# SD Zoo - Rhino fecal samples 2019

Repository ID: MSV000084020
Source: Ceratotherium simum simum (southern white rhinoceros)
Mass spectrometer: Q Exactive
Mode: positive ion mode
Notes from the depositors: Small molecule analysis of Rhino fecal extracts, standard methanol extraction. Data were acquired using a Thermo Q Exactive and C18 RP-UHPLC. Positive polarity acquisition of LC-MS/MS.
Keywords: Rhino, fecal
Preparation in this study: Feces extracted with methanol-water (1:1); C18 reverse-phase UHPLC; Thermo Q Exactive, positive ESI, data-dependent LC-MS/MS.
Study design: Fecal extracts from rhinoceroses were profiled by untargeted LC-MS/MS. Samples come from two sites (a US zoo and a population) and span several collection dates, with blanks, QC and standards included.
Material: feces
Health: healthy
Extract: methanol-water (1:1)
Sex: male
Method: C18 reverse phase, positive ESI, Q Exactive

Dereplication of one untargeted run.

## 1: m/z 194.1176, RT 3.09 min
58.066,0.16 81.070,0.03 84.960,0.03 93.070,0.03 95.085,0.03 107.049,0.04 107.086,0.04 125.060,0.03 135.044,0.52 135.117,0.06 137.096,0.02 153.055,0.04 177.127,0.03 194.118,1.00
The ion is C11H16NO2+. Estimated probability 1.00.
Fragment ions: 194.118 = precursor | 137.096 = C9H13O+ | 135.117 = C10H15+ | 135.044 = C8H7O2+ | 125.060 = C7H9O2+ | 107.086 = C8H11+ | 107.049 = C7H7O+ | 95.085 = C7H11+ | 93.070 = C7H9+ | 81.070 = C6H9+ | 58.066 = C3H8N+
Ranked candidates for C11H16NO2 [M]+: (4-carboxyphenyl)methyl-trimethylazanium, C[N+](C)(C)Cc1ccc(C(=O)O)cc1 0.30 | other 0.70

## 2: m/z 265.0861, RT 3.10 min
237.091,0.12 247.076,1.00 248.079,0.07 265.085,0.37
The ion is C17H13O3+. Estimated probability 1.00.
Fragment ions: 265.085 = precursor | 247.076 = C17H11O2+ | 237.091 = C16H13O2+

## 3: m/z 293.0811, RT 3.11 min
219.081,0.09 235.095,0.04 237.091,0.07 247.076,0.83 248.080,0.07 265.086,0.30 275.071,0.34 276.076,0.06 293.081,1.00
The ion is C18H13O4+. Estimated probability 1.00.
Fragment ions: 293.081 = precursor | 275.071 = C18H11O3+ | 265.086 = C17H13O3+ | 247.076 = C17H11O2+ | 237.091 = C16H13O2+ | 219.081 = C16H11O+

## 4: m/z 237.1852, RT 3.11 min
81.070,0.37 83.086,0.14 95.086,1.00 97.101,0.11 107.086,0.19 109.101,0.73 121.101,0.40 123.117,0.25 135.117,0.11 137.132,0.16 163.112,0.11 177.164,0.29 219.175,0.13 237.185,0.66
C15H25O2+; most likely C15H24O2 as [M+H]+. No structure assigned. Estimated probability 0.86.
Fragment ions: 237.185 = precursor | 219.175 = C15H23O+ | 177.164 = C13H21+ | 163.112 = C11H15O+ | 137.132 = C10H17+ | 135.117 = C10H15+ | 123.117 = C9H15+ | 121.101 = C9H13+ | 109.101 = C8H13+ | 107.086 = C8H11+ | 97.101 = C7H13+ | 95.086 = C7H11+ | 83.086 = C6H11+ | 81.070 = C6H9+

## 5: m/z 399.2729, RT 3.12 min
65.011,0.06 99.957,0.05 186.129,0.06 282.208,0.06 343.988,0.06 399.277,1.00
Not annotated.

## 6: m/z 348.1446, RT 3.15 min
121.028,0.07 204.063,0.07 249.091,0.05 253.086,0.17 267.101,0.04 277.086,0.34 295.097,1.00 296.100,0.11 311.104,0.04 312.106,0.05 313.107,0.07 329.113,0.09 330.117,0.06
The ion is C18H22NO6+. Estimated probability 0.91.
Fragment ions: 313.107 = C18H17O5+ | 295.097 = C18H15O4+ | 277.086 = C18H13O3+ | 267.101 = C17H15O3+ | 253.086 = C16H13O3+ | 249.091 = C17H13O2+ | 121.028 = C7H5O2+

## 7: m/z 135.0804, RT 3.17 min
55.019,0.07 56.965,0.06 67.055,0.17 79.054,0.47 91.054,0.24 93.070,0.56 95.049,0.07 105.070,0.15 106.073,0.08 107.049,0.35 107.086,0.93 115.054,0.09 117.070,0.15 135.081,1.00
The ion is C9H11O+. Estimated probability 1.00.
Fragment ions: 135.081 = precursor | 117.070 = C9H9+ | 107.086 = C8H11+ | 107.049 = C7H7O+ | 105.070 = C8H9+ | 95.049 = C6H7O+ | 93.070 = C7H9+ | 91.054 = C7H7+ | 79.054 = C6H7+ | 67.055 = C5H7+ | 55.019 = C3H3O+

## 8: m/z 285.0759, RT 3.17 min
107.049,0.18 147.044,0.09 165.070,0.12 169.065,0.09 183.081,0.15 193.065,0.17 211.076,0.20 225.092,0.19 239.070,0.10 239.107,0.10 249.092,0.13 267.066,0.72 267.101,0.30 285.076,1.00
The ion is C16H13O5+. Estimated probability 1.00.
Fragment ions: 285.076 = precursor | 267.066 = C16H11O4+ | 239.070 = C15H11O3+ | 211.076 = C14H11O2+ | 193.065 = C14H9O+ | 183.081 = C13H11O+ | 169.065 = C12H9O+ | 165.070 = C13H9+ | 147.044 = C9H7O2+ | 107.049 = C7H7O+
Ranked candidates for C16H12O5 [M+H]+: brazilein, O=C1C=C2CC3(O)COc4cc(O)ccc4C3=C2C=C1O 0.15 | other 0.85

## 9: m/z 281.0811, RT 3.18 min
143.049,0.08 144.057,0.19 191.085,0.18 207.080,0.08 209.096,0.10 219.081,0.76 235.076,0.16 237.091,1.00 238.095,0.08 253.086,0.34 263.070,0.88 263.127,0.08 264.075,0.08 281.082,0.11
The ion is C17H13O4+. Estimated probability 1.00.
Fragment ions: 281.082 = precursor | 263.070 = C17H11O3+ | 253.086 = C16H13O3+ | 237.091 = C16H13O2+ | 235.076 = C16H11O2+ | 219.081 = C16H11O+ | 209.096 = C15H13O+ | 207.080 = C15H11O+ | 191.085 = C15H11+ | 144.057 = C10H8O+• | 143.049 = C10H7O+

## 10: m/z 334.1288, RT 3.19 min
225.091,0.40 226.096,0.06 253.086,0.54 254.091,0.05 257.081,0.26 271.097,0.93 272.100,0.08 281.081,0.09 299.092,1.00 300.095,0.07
The ion is C17H20NO6+. Estimated probability 1.00.
Fragment ions: 299.092 = C17H15O5+ | 281.081 = C17H13O4+ | 271.097 = C16H15O4+ | 257.081 = C15H13O4+ | 253.086 = C16H13O3+ | 225.091 = C15H13O2+

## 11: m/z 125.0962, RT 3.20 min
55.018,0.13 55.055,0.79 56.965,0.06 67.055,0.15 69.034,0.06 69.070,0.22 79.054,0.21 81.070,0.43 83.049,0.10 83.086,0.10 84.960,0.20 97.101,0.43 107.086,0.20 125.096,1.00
The ion is C8H13O+. Estimated probability 1.00.
Fragment ions: 125.096 = precursor | 107.086 = C8H11+ | 97.101 = C7H13+ | 83.086 = C6H11+ | 83.049 = C5H7O+ | 81.070 = C6H9+ | 79.054 = C6H7+ | 69.070 = C5H9+ | 69.034 = C4H5O+ | 67.055 = C5H7+ | 55.055 = C4H7+ | 55.018 = C3H3O+

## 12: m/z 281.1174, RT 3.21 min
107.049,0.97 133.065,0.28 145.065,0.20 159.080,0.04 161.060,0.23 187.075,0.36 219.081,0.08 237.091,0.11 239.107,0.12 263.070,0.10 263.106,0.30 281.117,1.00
The ion is C18H17O3+. Estimated probability 1.00.
Fragment ions: 281.117 = precursor | 263.106 = C18H15O2+ | 239.107 = C16H15O2+ | 237.091 = C16H13O2+ | 219.081 = C16H11O+ | 187.075 = C12H11O2+ | 161.060 = C10H9O2+ | 159.080 = C11H11O+ | 145.065 = C10H9O+ | 133.065 = C9H9O+ | 107.049 = C7H7O+

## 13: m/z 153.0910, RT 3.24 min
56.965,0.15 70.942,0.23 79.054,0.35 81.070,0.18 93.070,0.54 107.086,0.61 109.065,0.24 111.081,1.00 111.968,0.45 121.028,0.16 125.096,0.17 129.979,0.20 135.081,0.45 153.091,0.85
The ion is C9H13O2+. Estimated probability 1.00.
Fragment ions: 153.091 = precursor | 135.081 = C9H11O+ | 125.096 = C8H13O+ | 111.081 = C7H11O+ | 109.065 = C7H9O+ | 107.086 = C8H11+ | 93.070 = C7H9+ | 81.070 = C6H9+ | 79.054 = C6H7+

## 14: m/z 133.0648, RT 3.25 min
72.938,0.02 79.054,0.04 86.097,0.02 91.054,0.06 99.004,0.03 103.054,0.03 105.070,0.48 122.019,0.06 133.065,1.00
The ion is C9H9O+. Estimated probability 1.00.
Fragment ions: 133.065 = precursor | 105.070 = C8H9+ | 103.054 = C8H7+ | 91.054 = C7H7+ | 79.054 = C6H7+

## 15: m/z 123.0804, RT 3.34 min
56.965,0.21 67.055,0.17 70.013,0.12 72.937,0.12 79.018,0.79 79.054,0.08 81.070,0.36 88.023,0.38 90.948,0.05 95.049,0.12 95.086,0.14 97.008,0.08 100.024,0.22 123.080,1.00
C8H11O+; most likely C8H10O as [M+H]+. No structure assigned. Estimated probability 0.95.
Fragment ions: 123.080 = precursor | 95.086 = C7H11+ | 95.049 = C6H7O+ | 81.070 = C6H9+ | 79.054 = C6H7+ | 79.018 = C5H3O+ | 67.055 = C5H7+

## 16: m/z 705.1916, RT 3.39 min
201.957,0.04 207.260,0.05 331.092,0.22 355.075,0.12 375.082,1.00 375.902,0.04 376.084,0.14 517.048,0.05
No confident match or formula.

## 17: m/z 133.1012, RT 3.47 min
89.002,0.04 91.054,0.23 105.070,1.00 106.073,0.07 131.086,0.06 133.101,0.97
The ion is C10H13+. Estimated probability 1.00.
Fragment ions: 133.101 = precursor | 105.070 = C8H9+ | 91.054 = C7H7+

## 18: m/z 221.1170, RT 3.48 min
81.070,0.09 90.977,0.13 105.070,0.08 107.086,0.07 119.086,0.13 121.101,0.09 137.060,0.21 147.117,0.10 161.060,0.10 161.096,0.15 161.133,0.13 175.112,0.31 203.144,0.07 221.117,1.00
The ion is C13H17O3+. Estimated probability 1.00.
Fragment ions: 221.117 = precursor | 175.112 = C12H15O+ | 161.096 = C11H13O+ | 161.060 = C10H9O2+ | 147.117 = C11H15+ | 137.060 = C8H9O2+ | 121.101 = C9H13+ | 119.086 = C9H11+ | 107.086 = C8H11+ | 105.070 = C8H9+ | 81.070 = C6H9+

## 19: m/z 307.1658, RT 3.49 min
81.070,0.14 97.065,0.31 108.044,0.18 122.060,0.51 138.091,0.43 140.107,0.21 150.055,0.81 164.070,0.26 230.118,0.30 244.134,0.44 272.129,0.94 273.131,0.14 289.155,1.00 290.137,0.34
The ion is C16H23N2O4+. Estimated probability 0.98.
Fragment ions: 289.155 = C16H21N2O3+ | 272.129 = C16H18NO3+ | 244.134 = C15H18NO2+ | 230.118 = C14H16NO2+ | 164.070 = C9H10NO2+ | 150.055 = C8H8NO2+ | 140.107 = C8H14NO+ | 138.091 = C8H12NO+ | 122.060 = C7H8NO+ | 108.044 = C6H6NO+ | 97.065 = C6H9O+ | 81.070 = C6H9+

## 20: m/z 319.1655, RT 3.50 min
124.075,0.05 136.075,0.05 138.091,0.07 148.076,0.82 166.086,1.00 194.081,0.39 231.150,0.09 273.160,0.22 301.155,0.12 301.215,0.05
C17H23N2O4+; most likely C17H22N2O4 as [M+H]+. No structure assigned. Estimated probability 0.94.
Fragment ions: 301.155 = C17H21N2O3+ | 273.160 = C16H21N2O2+ | 231.150 = C14H19N2O+ | 194.081 = C10H12NO3+ | 166.086 = C9H12NO2+ | 148.076 = C9H10NO+ | 138.091 = C8H12NO+ | 136.075 = C8H10NO+ | 124.075 = C7H10NO+
